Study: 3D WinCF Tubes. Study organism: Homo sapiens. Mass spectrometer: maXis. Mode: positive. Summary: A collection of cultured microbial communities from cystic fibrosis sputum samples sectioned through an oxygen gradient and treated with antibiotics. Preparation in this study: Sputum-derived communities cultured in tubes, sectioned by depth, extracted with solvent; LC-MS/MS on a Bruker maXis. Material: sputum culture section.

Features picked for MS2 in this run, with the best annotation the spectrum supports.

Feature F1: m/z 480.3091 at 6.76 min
MEDIUM [5-20%]: 79.046 85.062 96.083 97.095 111.118 [C8H15+] 121.878 123.119 124.078 125.126 139.108 149.123 184.070 191.178 [C14H23+] 216.054 265.250 [C18H33O+] 309.302 327.146 339.225 | LARGE [20-100%]: 247.238 308.293 [C20H38NO+] 339.287 [C21H39O3+] 340.289
Call: The ion is C23H47NO7P+. Likely class: Glycerophospholipids. Estimated probability 0.99.

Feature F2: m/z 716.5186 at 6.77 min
MEDIUM [5-20%]: 101.057 109.103 121.096 123.112 135.001 161.094 181.169 184.081 216.059 265.248 311.261 316.095 337.882 341.289 396.757 421.751 475.685 509.178 577.505 662.596 | LARGE [20-100%]: 575.501 [C37H67O4+] 576.505
Call: Fragments are those of a phosphatidylethanolamine. Mass fits PE 34:2, C39H74NO8P, as [M+H]+. Sum composition; the individual chains are not resolved.

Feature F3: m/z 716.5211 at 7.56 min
SMALL [0-5%]: 111.111 266.258 281.272 | MEDIUM [5-20%]: 95.079 109.097 165.039 167.142 [C11H19O+] 184.071 237.221 [C16H29O+] 238.229 247.232 265.248 280.267 311.251 312.258 323.257 [C20H35O3+] 419.183 [C19H32O8P+] 575.947 578.521 | LARGE [20-100%]: 575.503 [C37H67O4+] 576.505 577.515 [C37H69O4+]
Call: The ion is C39H75NO8P+. Likely class: Glycerophospholipids. Estimated probability 0.99.

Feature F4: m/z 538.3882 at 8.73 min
MEDIUM [5-20%]: 83.099 85.097 109.097 128.064 140.065 146.073 204.129 216.057 217.134 233.080 251.130 264.273 282.278 [C18H36NO+] 311.304 323.207 355.237 366.382 404.225 419.335 424.197 | LARGE [20-100%]: 397.367 [C25H49O3+] 398.369
Call: Level 3: LPE 22:0 | C27H56NO7P | [M+H]+.

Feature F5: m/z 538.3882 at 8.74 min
MEDIUM [5-20%]: 83.081 107.092 123.114 143.097 176.985 193.043 205.076 207.094 209.190 [C14H25O+] 235.189 [C12H27O4+] 257.240 282.278 [C18H36NO+] 284.286 341.337 365.196 366.372 [C24H48NO+] 367.183 395.188 399.381 [C25H51O3+] 535.325 | LARGE [20-100%]: 397.367 [C25H49O3+] 398.373
Call: Lipid: LPE 22:0 (C27H56NO7P, [M+H]+). The spectrum gives chain length, not branching or attachment site.

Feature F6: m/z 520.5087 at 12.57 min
MEDIUM [5-20%]: 82.060 95.075 131.083 154.058 167.858 174.839 195.970 252.265 253.269 256.261 [C16H34NO+] 264.312 283.287 396.244 407.240 433.422 479.417 479.448 502.487 517.521 | LARGE [20-100%]: 264.267 [C18H34N+] 265.268 282.274
Call: Level 3: Cer 18:1;O2/16:0 | C34H67NO3 | [M+H-H2O]+. Double-bond positions are not determined.

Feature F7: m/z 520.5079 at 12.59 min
MEDIUM [5-20%]: 96.074 115.033 116.103 121.098 123.123 149.133 [C11H17+] 150.098 157.080 176.060 199.169 [C12H23O2+] 252.266 [C17H34N+] 253.275 257.035 263.217 298.348 [C20H44N+] 371.158 379.139 458.462 517.345 | LARGE [20-100%]: 264.267 [C18H34N+] 265.273 282.277 [C18H36NO+]
Call: Cer 18:1;O2/16:0, C34H67NO3, [M+H-H2O]+; ceramide by its class-specific fragments. Double-bond positions are not determined.

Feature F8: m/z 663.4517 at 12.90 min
MEDIUM [5-20%]: 166.082 233.078 264.085 282.291 383.140 [C22H24O4P+] 409.259 440.191 440.219 497.266 553.334 608.391 609.408 660.634 661.648 663.448 [C42H64O4P+ (precursor)] | LARGE [20-100%]: 439.203 [C26H32O4P+] 495.263 [C30H40O4P+] 496.270 551.330 [C34H48O4P+] 552.333 607.389 [C38H56O4P+ loss of C4H8] 661.541
Call: Level 3: C42H63O4P | [M+H]+ | Tris(2,4-di-tert-butylphenyl)phosphate or isomer | CC(C)(C)c1ccc(OP(=O)(Oc2ccc(C(C)(C)C)cc2C(C)(C)C)Oc2ccc(C(C)(C)C)cc2C(C)(C)C)c(C(C)(C)C)c1. Compound class: Organic acids and derivatives > Organic phosphoric acids and derivatives.

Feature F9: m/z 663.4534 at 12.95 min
SMALL [0-5%]: 307.102 363.170 495.324 609.394 | MEDIUM [5-20%]: 383.140 [C22H24O4P+] 440.210 497.275 553.337 608.394 663.452 [C42H64O4P+ (precursor)] | LARGE [20-100%]: 439.202 [C26H32O4P+] 495.266 [C30H40O4P+] 496.268 551.328 [C34H48O4P+] 552.329 607.390 [C38H56O4P+ loss of C4H8]
Call: Neutral formula C42H63O4P ([M+H]+); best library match Tris(2,4-di-tert-butylphenyl)phosphate, SMILES CC(C)(C)c1ccc(OP(=O)(Oc2ccc(C(C)(C)C)cc2C(C)(C)C)Oc2ccc(C(C)(C)C)cc2C(C)(C)C)c(C(C)(C)C)c1. Isomers are not excluded. Belongs to Organic acids and derivatives / Organic phosphoric acids and derivatives.

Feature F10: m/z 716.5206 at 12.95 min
SMALL [0-5%]: 113.091 123.123 155.010 [C3H8O5P+] 576.754 578.518 645.531 | MEDIUM [5-20%]: 81.062 95.079 97.094 120.959 121.098 164.008 220.211 238.219 265.250 [C18H33O+] 280.260 312.256 339.288 [C21H39O3+] 549.480 577.518 [C37H69O4+] | LARGE [20-100%]: 575.503 [C37H67O4+] 576.506
Call: Level 3: PE 34:2 | C39H74NO8P | [M+H]+. Only the total of carbons and double bonds is known.
